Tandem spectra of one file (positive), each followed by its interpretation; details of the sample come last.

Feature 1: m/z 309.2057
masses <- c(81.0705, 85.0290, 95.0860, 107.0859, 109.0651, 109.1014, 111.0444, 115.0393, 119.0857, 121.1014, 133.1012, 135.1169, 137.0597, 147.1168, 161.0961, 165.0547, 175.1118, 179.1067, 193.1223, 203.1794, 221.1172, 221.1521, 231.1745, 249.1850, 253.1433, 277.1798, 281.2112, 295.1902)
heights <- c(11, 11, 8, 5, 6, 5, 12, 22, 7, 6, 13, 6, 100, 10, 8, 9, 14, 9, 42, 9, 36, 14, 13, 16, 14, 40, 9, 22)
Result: Ion formula C18H29O4+; adduct and structure open. Confidence 1.00. RT = 10.5 min.
Fragment ions: 81.0705: C6H9+; 85.0290: C4H5O2+; 95.0860: C7H11+; 107.0859: C8H11+; 109.0651: C7H9O+; 109.1014: C8H13+; 111.0444: C6H7O2+ (loss of C12H22O2); 115.0393: C5H7O3+ (loss of C13H22O); 119.0857: C9H11+ (loss of C9H18O4); 121.1014: C9H13+ (loss of C9H16O4); 135.1169: C10H15+ (loss of C8H14O4); 137.0597: C8H9O2+ (loss of C10H20O2); 147.1168: C11H15+ (loss of C7H14O4); 161.0961: C11H13O+ (loss of C7H16O3); 165.0547: C9H9O3+ (loss of C9H20O); 175.1118: C12H15O+ (loss of C6H14O3); 179.1067: C11H15O2+ (loss of C7H14O2); 193.1223: C12H17O2+ (loss of C6H12O2); 203.1794: C15H23+ (loss of C3H6O4); 221.1172: C13H17O3+ (loss of C5H12O); 231.1745: C16H23O+ (loss of C2H6O3); 249.1850: C16H25O2+ (loss of C2H4O2); 253.1433: C14H21O4+ (loss of C4H8); 277.1798: C17H25O3+ (loss of CH4O); 281.2112: C17H29O3+ (loss of CO)

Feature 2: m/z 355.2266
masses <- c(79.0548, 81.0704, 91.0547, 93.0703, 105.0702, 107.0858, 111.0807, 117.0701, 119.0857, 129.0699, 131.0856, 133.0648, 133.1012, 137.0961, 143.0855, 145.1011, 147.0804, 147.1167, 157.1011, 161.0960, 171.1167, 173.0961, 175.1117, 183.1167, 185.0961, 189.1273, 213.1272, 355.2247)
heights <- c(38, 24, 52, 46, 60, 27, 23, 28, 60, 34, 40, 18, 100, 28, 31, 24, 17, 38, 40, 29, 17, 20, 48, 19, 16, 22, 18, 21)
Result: Ion formula C23H31O3+; adduct and structure open. Confidence 1.00. RT = 10.7 min.
Fragment ions: 79.0548: C6H7+; 81.0704: C6H9+; 91.0547: C7H7+; 93.0703: C7H9+; 105.0702: C8H9+; 107.0858: C8H11+; 111.0807: C7H11O+; 117.0701: C9H9+; 119.0857: C9H11+; 129.0699: C10H9+; 131.0856: C10H11+; 133.0648: C9H9O+; 137.0961: C9H13O+; 143.0855: C11H11+; 147.0804: C10H11O+; 147.1167: C11H15+; 157.1011: C12H13+ (loss of C11H18O3); 161.0960: C11H13O+ (loss of C12H18O2); 171.1167: C13H15+ (loss of C10H16O3); 173.0961: C12H13O+ (loss of C11H18O2); 175.1117: C12H15O+ (loss of C11H16O2); 183.1167: C14H15+ (loss of C9H16O3); 185.0961: C13H13O+ (loss of C10H18O2); 189.1273: C13H17O+ (loss of C10H14O2); 213.1272: C15H17O+ (loss of C8H14O2); 355.2247: precursor

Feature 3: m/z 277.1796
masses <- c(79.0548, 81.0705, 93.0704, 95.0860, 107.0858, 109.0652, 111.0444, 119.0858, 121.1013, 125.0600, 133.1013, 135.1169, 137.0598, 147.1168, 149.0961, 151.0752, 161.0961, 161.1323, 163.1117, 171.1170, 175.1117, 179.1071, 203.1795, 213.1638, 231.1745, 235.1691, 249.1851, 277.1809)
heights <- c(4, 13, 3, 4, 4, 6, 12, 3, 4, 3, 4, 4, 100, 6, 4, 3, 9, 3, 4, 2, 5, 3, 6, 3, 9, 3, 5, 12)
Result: Ion formula C17H25O3+; adduct and structure open. Confidence 1.00. RT = 10.7 min.
Fragment ions: 81.0705: C6H9+ (loss of C11H16O3); 95.0860: C7H11+ (loss of C10H14O3); 109.0652: C7H9O+ (loss of C10H16O2); 111.0444: C6H7O2+ (loss of C11H18O); 135.1169: C10H15+ (loss of C7H10O3); 137.0598: C8H9O2+ (loss of C9H16O); 147.1168: C11H15+ (loss of C6H10O3); 149.0961: C10H13O+ (loss of C7H12O2); 161.0961: C11H13O+ (loss of C6H12O2); 175.1117: C12H15O+ (loss of C5H10O2); 203.1795: C15H23+ (loss of C2H2O3); 231.1745: C16H23O+ (loss of CH2O2); 249.1851: C16H25O2+ (loss of CO); 277.1809: precursor

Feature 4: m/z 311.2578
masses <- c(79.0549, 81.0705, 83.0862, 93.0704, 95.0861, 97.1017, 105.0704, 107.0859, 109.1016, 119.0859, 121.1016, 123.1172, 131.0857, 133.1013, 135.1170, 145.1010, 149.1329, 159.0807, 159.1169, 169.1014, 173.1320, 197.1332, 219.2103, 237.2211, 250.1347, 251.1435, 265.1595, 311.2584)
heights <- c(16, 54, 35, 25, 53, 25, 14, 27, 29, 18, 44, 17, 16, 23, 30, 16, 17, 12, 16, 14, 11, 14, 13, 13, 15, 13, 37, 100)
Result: Ion formula C19H35O3+; adduct and structure open. Confidence 0.99. RT = 10.2 min.
Fragment ions: 79.0549: C6H7+; 81.0705: C6H9+; 83.0862: C6H11+; 93.0704: C7H9+; 95.0861: C7H11+; 97.1017: C7H13+; 105.0704: C8H9+; 107.0859: C8H11+; 109.1016: C8H13+; 119.0859: C9H11+ (loss of C10H24O3); 121.1016: C9H13+ (loss of C10H22O3); 123.1172: C9H15+ (loss of C10H20O3); 131.0857: C10H11+ (loss of C9H24O3); 135.1170: C10H15+ (loss of C9H20O3); 149.1329: C11H17+ (loss of C8H18O3); 159.1169: C12H15+ (loss of C7H20O3); 237.2211: C16H29O+ (loss of C3H6O2); 311.2584: precursor

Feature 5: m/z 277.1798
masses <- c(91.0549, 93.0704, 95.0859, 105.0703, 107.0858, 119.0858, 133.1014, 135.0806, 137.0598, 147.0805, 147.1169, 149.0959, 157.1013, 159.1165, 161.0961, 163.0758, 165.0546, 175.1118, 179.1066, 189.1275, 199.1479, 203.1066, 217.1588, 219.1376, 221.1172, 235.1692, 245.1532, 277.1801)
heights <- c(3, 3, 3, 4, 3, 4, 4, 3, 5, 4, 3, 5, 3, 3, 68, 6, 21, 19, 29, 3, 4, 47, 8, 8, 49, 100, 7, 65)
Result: Ion formula C17H25O3+; adduct and structure open. Confidence 1.00. RT = 10.4 min.
Fragment ions: 105.0703: C8H9+ (loss of C9H16O3); 119.0858: C9H11+ (loss of C8H14O3); 137.0598: C8H9O2+ (loss of C9H16O); 149.0959: C10H13O+ (loss of C7H12O2); 161.0961: C11H13O+ (loss of C6H12O2); 163.0758: C10H11O2+ (loss of C7H14O); 165.0546: C9H9O3+ (loss of C8H16); 175.1118: C12H15O+ (loss of C5H10O2); 179.1066: C11H15O2+ (loss of C6H10O); 199.1479: C15H19+ (loss of C2H6O3); 203.1066: C13H15O2+ (loss of C4H10O); 217.1588: C15H21O+ (loss of C2H4O2); 221.1172: C13H17O3+ (loss of C4H8); 235.1692: C15H23O2+ (loss of C2H2O); 277.1801: precursor

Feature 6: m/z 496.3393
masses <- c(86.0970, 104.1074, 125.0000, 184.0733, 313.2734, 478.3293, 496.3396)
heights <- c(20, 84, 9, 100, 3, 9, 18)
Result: Level 3: LPC 16:0 | C24H50NO7P | [M+H]+. RT = 10.2 min.
Fragment ions: 86.0970: C5H12N+; 104.1074: C5H14NO+; 125.0000: C2H6O4P+; 184.0733: C5H15NO4P+; 496.3396: precursor

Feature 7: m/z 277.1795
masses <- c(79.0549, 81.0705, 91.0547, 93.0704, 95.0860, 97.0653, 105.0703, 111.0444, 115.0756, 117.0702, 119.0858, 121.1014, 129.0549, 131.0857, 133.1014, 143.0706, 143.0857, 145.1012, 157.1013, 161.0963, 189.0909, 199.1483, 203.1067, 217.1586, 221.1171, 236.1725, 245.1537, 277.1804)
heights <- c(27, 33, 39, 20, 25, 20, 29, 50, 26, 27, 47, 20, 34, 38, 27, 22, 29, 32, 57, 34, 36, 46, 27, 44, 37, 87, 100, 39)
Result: Ion formula C17H25O3+; adduct and structure open. Confidence 1.00. RT = 10.3 min.
Fragment ions: 79.0549: C6H7+ (loss of C11H18O3); 81.0705: C6H9+ (loss of C11H16O3); 91.0547: C7H7+ (loss of C10H18O3); 93.0704: C7H9+ (loss of C10H16O3); 95.0860: C7H11+ (loss of C10H14O3); 97.0653: C6H9O+ (loss of C11H16O2); 105.0703: C8H9+ (loss of C9H16O3); 111.0444: C6H7O2+ (loss of C11H18O); 115.0756: C6H11O2+ (loss of C11H14O); 117.0702: C9H9+ (loss of C8H16O3); 119.0858: C9H11+ (loss of C8H14O3); 121.1014: C9H13+ (loss of C8H12O3); 129.0549: C6H9O3+ (loss of C11H16); 131.0857: C10H11+ (loss of C7H14O3); 143.0706: C7H11O3+ (loss of C10H14); 143.0857: C11H11+ (loss of C6H14O3); 157.1013: C12H13+ (loss of C5H12O3); 161.0963: C11H13O+ (loss of C6H12O2); 189.0909: C12H13O2+ (loss of C5H12O); 199.1483: C15H19+ (loss of C2H6O3); 203.1067: C13H15O2+ (loss of C4H10O); 217.1586: C15H21O+ (loss of C2H4O2); 221.1171: C13H17O3+ (loss of C4H8); 245.1537: C16H21O2+ (loss of CH4O); 277.1804: precursor

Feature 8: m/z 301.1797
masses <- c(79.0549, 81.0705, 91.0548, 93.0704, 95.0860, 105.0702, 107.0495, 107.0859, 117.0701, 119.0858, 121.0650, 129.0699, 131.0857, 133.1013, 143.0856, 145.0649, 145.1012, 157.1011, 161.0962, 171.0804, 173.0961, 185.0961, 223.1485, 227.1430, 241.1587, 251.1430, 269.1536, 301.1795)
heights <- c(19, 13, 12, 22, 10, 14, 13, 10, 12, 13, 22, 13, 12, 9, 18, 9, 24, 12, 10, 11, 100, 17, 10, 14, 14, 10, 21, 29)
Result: Ion formula C19H25O3+; adduct and structure open. Confidence 1.00. RT = 10.2 min.
Fragment ions: 79.0549: C6H7+; 81.0705: C6H9+; 91.0548: C7H7+; 93.0704: C7H9+; 95.0860: C7H11+; 105.0702: C8H9+ (loss of C11H16O3); 107.0495: C7H7O+ (loss of C12H18O2); 107.0859: C8H11+ (loss of C11H14O3); 117.0701: C9H9+ (loss of C10H16O3); 119.0858: C9H11+ (loss of C10H14O3); 121.0650: C8H9O+ (loss of C11H16O2); 129.0699: C10H9+ (loss of C9H16O3); 131.0857: C10H11+ (loss of C9H14O3); 143.0856: C11H11+ (loss of C8H14O3); 145.0649: C10H9O+ (loss of C9H16O2); 157.1011: C12H13+ (loss of C7H12O3); 161.0962: C11H13O+ (loss of C8H12O2); 171.0804: C12H11O+ (loss of C7H14O2); 173.0961: C12H13O+ (loss of C7H12O2); 185.0961: C13H13O+ (loss of C6H12O2); 223.1485: C17H19+ (loss of C2H6O3); 227.1430: C16H19O+ (loss of C3H6O2); 241.1587: C17H21O+ (loss of C2H4O2); 251.1430: C18H19O+ (loss of CH6O2); 269.1536: C18H21O2+ (loss of CH4O); 301.1795: precursor

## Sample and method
Source given for the study: environmental samples
Mass spectrometer: Q Exactive
Preparation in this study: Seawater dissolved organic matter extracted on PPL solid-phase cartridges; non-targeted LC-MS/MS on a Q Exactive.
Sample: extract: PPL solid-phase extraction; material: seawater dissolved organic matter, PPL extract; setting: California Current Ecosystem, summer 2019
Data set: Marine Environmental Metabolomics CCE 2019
